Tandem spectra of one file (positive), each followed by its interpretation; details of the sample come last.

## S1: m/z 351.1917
#1 mz 166.087; height 999; assignment C9H12NO2+
#2 mz 148.076; height 506; assignment C9H10NO+
#3 mz 273.160; height 221; assignment C16H21N2O2+
#4 mz 231.150; height 184; assignment C14H19N2O+
#5 mz 291.170; height 180; assignment C16H23N2O3+
#6 mz 138.092; height 153; assignment C8H12NO+
#7 mz 194.082; height 143; assignment C10H12NO3+
#8 mz 136.076; height 97; assignment C8H10NO+
#9 mz 226.108; height 95; assignment C11H16NO4+
#10 mz 208.098; height 93; assignment C11H14NO3+
#11 mz 126.092; height 84; assignment C7H12NO+
#12 mz 351.191; height 76; assignment C18H27N2O5+ precursor
#13 mz 83.087; height 71; assignment C6H11+
#14 mz 150.092; height 62; assignment C9H12NO+
Ion formula probably C18H27N2O5+. (p = 0.64). Eluted at 3.2 min.

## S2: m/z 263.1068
#1 mz 263.107; height 999; assignment C18H15O2+ precursor
#2 mz 245.096; height 475; assignment C18H13O+
#3 mz 235.112; height 155; assignment C17H15O+
#4 mz 248.084; height 106; assignment C17H12O2+•
#5 mz 217.102; height 99; assignment C17H13+
#6 mz 135.044; height 91; assignment C8H7O2+
#7 mz 233.096; height 45; assignment C17H13O+
#8 mz 107.050; height 44; assignment C7H7O+
#9 mz 261.091; height 38
#10 mz 169.065; height 37; assignment C12H9O+
#11 mz 119.050; height 36; assignment C8H7O+
#12 mz 202.078; height 33
#13 mz 131.049; height 31; assignment C9H7O+
#14 mz 91.054; height 26; assignment C7H7+
The ion is C18H15O2+. (p = 1.00). Eluted at 3.7 min.

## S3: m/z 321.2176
#1 mz 196.133; height 999; assignment C11H18NO2+
#2 mz 136.112; height 312; assignment C9H14N+
#3 mz 261.197; height 158; assignment C16H25N2O+
#4 mz 126.092; height 95; assignment C7H12NO+
#5 mz 196.097; height 94; assignment C10H14NO3+
#6 mz 321.216; height 89; assignment C18H29N2O3+ precursor
#7 mz 178.123; height 79; assignment C11H16NO+
#8 mz 83.086; height 62; assignment C6H11+
#9 mz 168.102; height 40; assignment C9H14NO2+
#10 mz 108.081; height 36
Ion formula probably C18H29N2O3+. (p = 0.81). Eluted at 3.8 min.

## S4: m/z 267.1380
#1 mz 107.050; height 999; assignment C7H7O+
#2 mz 133.065; height 328; assignment C9H9O+
#3 mz 267.139; height 292; assignment C18H19O2+ precursor
#4 mz 147.080; height 201; assignment C10H11O+
#5 mz 159.081; height 169; assignment C11H11O+
#6 mz 121.065; height 90; assignment C8H9O+
#7 mz 173.096; height 66; assignment C12H13O+
The ion is C18H19O2+. (p = 1.00). Eluted at 3.3 min.

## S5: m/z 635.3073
#1 mz 510.223; height 999; assignment C27H32N3O7+
#2 mz 343.129; height 945; assignment C18H19N2O5+
#3 mz 635.308; height 231; assignment C34H43N4O8+ precursor
#4 mz 86.097; height 120; assignment C5H12N+
#5 mz 70.066; height 90; assignment C4H8N+
#6 mz 91.924; height 82
#7 mz 343.168; height 81
#8 mz 450.201; height 78
#9 mz 120.081; height 71; assignment C8H10N+
#10 mz 55.055; height 65; assignment C4H7+
#11 mz 84.081; height 64; assignment C5H10N+
#12 mz 283.108; height 59; assignment C16H15N2O3+
#13 mz 108.081; height 52; assignment C7H10N+
#14 mz 325.119; height 50; assignment C18H17N2O4+
Likely formula C34H42N4O8 ([M+H]+, ion C34H43N4O8+). Class: Tetrapyrroles and derivatives. (p = 0.93). Eluted at 3.3 min.

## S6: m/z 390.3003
#1 mz 355.264; height 999; assignment C24H35O2+
#2 mz 309.258; height 959; assignment C23H33+
#3 mz 390.301; height 748; assignment C24H40NO3+ precursor
#4 mz 337.253; height 658; assignment C24H33O+
#5 mz 372.292; height 503; assignment C24H38NO2+
#6 mz 227.143; height 278
#7 mz 245.154; height 240; assignment C16H21O2+
#8 mz 145.101; height 215; assignment C11H13+
#9 mz 147.117; height 192; assignment C11H15+
#10 mz 125.097; height 159; assignment C8H13O+
#11 mz 319.243; height 157; assignment C24H31+
#12 mz 149.133; height 154; assignment C11H17+
#13 mz 215.180; height 142; assignment C16H23+
#14 mz 199.149; height 140; assignment C15H19+
The ion is C24H40NO3+. Class: Steroids and steroid derivatives. (p = 0.98). Eluted at 3.7 min.

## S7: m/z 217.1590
#1 mz 217.159; height 999; assignment C15H21O+ precursor
#2 mz 129.070; height 219; assignment C10H9+
#3 mz 199.149; height 186; assignment C15H19+
#4 mz 119.086; height 182; assignment C9H11+
#5 mz 131.086; height 170; assignment C10H11+
#6 mz 91.055; height 151; assignment C7H7+
#7 mz 105.070; height 150; assignment C8H9+
#8 mz 157.101; height 141; assignment C12H13+
#9 mz 117.070; height 136; assignment C9H9+
#10 mz 93.070; height 121; assignment C7H9+
#11 mz 81.071; height 113; assignment C6H9+
#12 mz 143.086; height 112; assignment C11H11+
#13 mz 79.055; height 104; assignment C6H7+
#14 mz 95.086; height 102; assignment C7H11+
Precursor ion composition C15H21O+; no structure assigned. Eluted at 3.6 min.

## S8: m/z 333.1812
#1 mz 257.165; height 999; assignment C16H21N2O+
#2 mz 333.180; height 949; assignment C18H25N2O4+ precursor
#3 mz 288.159; height 337; assignment C17H22NO3+
#4 mz 301.155; height 286; assignment C17H21N2O3+
#5 mz 194.082; height 256; assignment C10H12NO3+
#6 mz 81.034; height 206; assignment C5H5O+
#7 mz 316.155; height 203; assignment C18H22NO4+
#8 mz 209.106; height 176; assignment C11H15NO3+•
#9 mz 83.086; height 174; assignment C6H11+
#10 mz 126.092; height 158; assignment C7H12NO+
#11 mz 95.086; height 154; assignment C7H11+
#12 mz 134.060; height 134; assignment C8H8NO+
#13 mz 107.086; height 134; assignment C8H11+
#14 mz 291.171; height 120; assignment C16H23N2O3+
Ion formula probably C18H25N2O4+. (p = 0.57). Eluted at 3.5 min.

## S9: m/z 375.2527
#1 mz 315.233; height 999; assignment C21H31O2+
#2 mz 375.254; height 882; assignment C23H35O4+ precursor
#3 mz 297.221; height 478
#4 mz 173.133; height 456; assignment C13H17+
#5 mz 227.143; height 425; assignment C16H19O+
#6 mz 161.133; height 411; assignment C12H17+
#7 mz 245.154; height 399; assignment C16H21O2+
#8 mz 187.149; height 369; assignment C14H19+
#9 mz 159.117; height 310; assignment C12H15+
#10 mz 233.153; height 306
#11 mz 241.159; height 277; assignment C17H21O+
#12 mz 145.102; height 259; assignment C11H13+
#13 mz 339.231; height 240
#14 mz 259.169; height 239; assignment C17H23O2+
The ion is C23H35O4+. (p = 0.98). Eluted at 3.4 min.

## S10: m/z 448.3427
#1 mz 430.332; height 999; assignment C27H44NO3+
#2 mz 448.343; height 135; assignment C27H46NO4+ precursor
#3 mz 273.221; height 102; assignment C19H29O+
#4 mz 255.211; height 64; assignment C19H27+
#5 mz 128.071; height 58; assignment C6H10NO2+
#6 mz 126.092; height 48; assignment C7H12NO+
#7 mz 100.076; height 33
The ion is C27H46NO4+. Class: Steroids and steroid derivatives. (p = 1.00). Eluted at 3.6 min.

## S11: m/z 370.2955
#1 mz 60.045; height 999; assignment C2H6NO+
#2 mz 234.222; height 394; assignment C16H28N+
#3 mz 81.071; height 171; assignment C6H9+
#4 mz 334.275; height 167; assignment C21H36NO2+
#5 mz 83.087; height 151; assignment C6H11+
#6 mz 67.055; height 122; assignment C5H7+
#7 mz 352.286; height 113; assignment C21H38NO3+
#8 mz 317.249; height 95; assignment C21H33O2+
#9 mz 99.082; height 94; assignment C6H11O+
#10 mz 55.055; height 94; assignment C4H7+
#11 mz 95.086; height 90; assignment C7H11+
#12 mz 71.086; height 73; assignment C5H11+
#13 mz 133.102; height 70; assignment C10H13+
#14 mz 83.050; height 69; assignment C5H7O+
The ion is C21H40NO4+. (p = 0.99). Eluted at 3.8 min.

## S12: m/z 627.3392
#1 mz 377.172; height 999; assignment C19H25N2O6+
#2 mz 291.171; height 861; assignment C16H23N2O3+
#3 mz 168.102; height 508; assignment C9H14NO2+
#4 mz 502.256; height 481; assignment C26H36N3O7+
#5 mz 466.236; height 348; assignment C26H32N3O5+
#6 mz 150.092; height 345; assignment C9H12NO+
#7 mz 166.086; height 331; assignment C9H12NO2+
#8 mz 126.092; height 245; assignment C7H12NO+
#9 mz 293.186; height 240; assignment C16H25N2O3+
#10 mz 273.160; height 205; assignment C16H21N2O2+
#11 mz 484.244; height 170; assignment C26H34N3O6+
#12 mz 359.161; height 160; assignment C19H23N2O5+
#13 mz 299.139; height 151; assignment C17H19N2O3+
#14 mz 180.103; height 133; assignment C10H14NO2+
Likely formula C33H46N4O8 ([M+H]+, ion C33H47N4O8+). Class: Tetrapyrroles and derivatives. (p = 0.94). Eluted at 3.6 min.

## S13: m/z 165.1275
#1 mz 165.128; height 999; assignment C11H17O+ precursor
#2 mz 107.086; height 653; assignment C8H11+
#3 mz 147.117; height 598; assignment C11H15+
#4 mz 105.070; height 407; assignment C8H9+
#5 mz 121.102; height 235; assignment C9H13+
#6 mz 81.071; height 235; assignment C6H9+
#7 mz 93.070; height 210; assignment C7H9+
#8 mz 95.086; height 149; assignment C7H11+
#9 mz 119.086; height 141; assignment C9H11+
#10 mz 109.065; height 120; assignment C7H9O+
#11 mz 123.081; height 85; assignment C8H11O+
#12 mz 79.055; height 80; assignment C6H7+
#13 mz 123.117; height 76; assignment C9H15+
#14 mz 91.055; height 70; assignment C7H7+
The ion is C11H17O+. Class: Organooxygen compounds. (p = 1.00). Eluted at 3.7 min.

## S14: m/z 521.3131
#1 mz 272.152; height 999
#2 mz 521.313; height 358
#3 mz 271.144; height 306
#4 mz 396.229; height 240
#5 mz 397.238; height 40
No annotation. Eluted at 3.4 min.

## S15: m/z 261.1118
#1 mz 149.060; height 999; assignment C9H9O2+
#2 mz 105.070; height 232; assignment C8H9+
#3 mz 131.049; height 144; assignment C9H7O+
#4 mz 261.112; height 127; assignment C15H17O4+ precursor
#5 mz 132.057; height 114; assignment C9H8O+•
#6 mz 121.065; height 83; assignment C8H9O+
#7 mz 243.102; height 70; assignment C15H15O3+
#8 mz 145.065; height 47; assignment C10H9O+
#9 mz 113.060; height 42; assignment C6H9O2+
The ion is C15H17O4+. Class: Prenol lipids. (p = 1.00). Eluted at 3.4 min.

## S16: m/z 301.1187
#1 mz 255.113; height 999; assignment C15H15N2O2+
#2 mz 148.076; height 322; assignment C9H10NO+
#3 mz 227.118; height 154; assignment C14H15N2O+
#4 mz 301.118; height 138; assignment C16H17N2O4+ precursor
#5 mz 227.083; height 85; assignment C13H11N2O2+
#6 mz 283.108; height 81; assignment C16H15N2O3+
#7 mz 240.089; height 62
#8 mz 273.160; height 56
#9 mz 241.098; height 51; assignment C14H13N2O2+
#10 mz 210.092; height 37
#11 mz 124.076; height 32
Likely formula C16H16N2O4 ([M+H]+, ion C16H17N2O4+). (p = 0.88). Eluted at 3.1 min.

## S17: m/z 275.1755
#1 mz 150.091; height 999; assignment C9H12NO+
#2 mz 275.175; height 215; assignment C16H23N2O2+ precursor
#3 mz 126.092; height 105; assignment C7H12NO+
#4 mz 108.081; height 95; assignment C7H10N+
#5 mz 83.086; height 91; assignment C6H11+
#6 mz 233.165; height 72; assignment C14H21N2O+
#7 mz 55.055; height 39
Ion formula probably C16H23N2O2+. (p = 0.73). Eluted at 3.3 min.

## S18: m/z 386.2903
#1 mz 100.113; height 999; assignment C6H14N+
#2 mz 60.045; height 327; assignment C2H6NO+
#3 mz 136.112; height 289; assignment C9H14N+
#4 mz 99.081; height 273; assignment C6H11O+
#5 mz 233.155; height 259
#6 mz 250.217; height 229; assignment C16H28NO+
#7 mz 232.205; height 228
#8 mz 83.086; height 219; assignment C6H11+
#9 mz 142.123; height 214; assignment C8H16NO+
#10 mz 195.138; height 213; assignment C12H19O2+
#11 mz 81.034; height 193; assignment C5H5O+
#12 mz 126.092; height 187; assignment C7H12NO+
#13 mz 268.228; height 165; assignment C16H30NO2+
#14 mz 236.165; height 164
Ion formula probably C21H40NO5+. (p = 0.53). Eluted at 3.4 min.

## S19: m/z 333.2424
#1 mz 333.242; height 999; assignment C21H33O3+ precursor
#2 mz 315.232; height 296; assignment C21H31O2+
#3 mz 71.086; height 206; assignment C5H11+
#4 mz 99.081; height 205; assignment C6H11O+
#5 mz 93.070; height 192; assignment C7H9+
#6 mz 81.070; height 145; assignment C6H9+
#7 mz 81.034; height 131; assignment C5H5O+
#8 mz 95.086; height 130; assignment C7H11+
#9 mz 83.086; height 127; assignment C6H11+
#10 mz 139.112; height 123; assignment C9H15O+
#11 mz 149.133; height 115; assignment C11H17+
#12 mz 109.101; height 106; assignment C8H13+
#13 mz 67.055; height 105; assignment C5H7+
#14 mz 233.153; height 90
The ion is C21H33O3+. (p = 0.98). Eluted at 3.8 min.

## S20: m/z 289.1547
#1 mz 150.055; height 999; assignment C8H8NO2+
#2 mz 138.091; height 788; assignment C8H12NO+
#3 mz 289.154; height 684; assignment C16H21N2O3+ precursor
#4 mz 122.061; height 606; assignment C7H8NO+
#5 mz 164.071; height 457; assignment C9H10NO2+
#6 mz 97.065; height 327; assignment C6H9O+
#7 mz 140.107; height 257; assignment C8H14NO+
#8 mz 230.118; height 239; assignment C14H16NO2+
#9 mz 108.045; height 226; assignment C6H6NO+
#10 mz 272.129; height 201; assignment C16H18NO3+
#11 mz 95.086; height 144; assignment C7H11+
#12 mz 152.071; height 143; assignment C8H10NO2+
#13 mz 136.076; height 141; assignment C8H10NO+
#14 mz 151.039; height 126; assignment C8H7O3+
The ion is C16H21N2O3+. (p = 0.99). Eluted at 3.2 min.

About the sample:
Species: Homo sapiens
Acquired on: Q Exactive
Extract: methanol-water (1:1)
Time: visit T1
Clinical group: rheumatoid arthritis
Method: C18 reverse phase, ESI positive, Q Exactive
Material: feces
Treatment: anti-inflammatory diet
Title: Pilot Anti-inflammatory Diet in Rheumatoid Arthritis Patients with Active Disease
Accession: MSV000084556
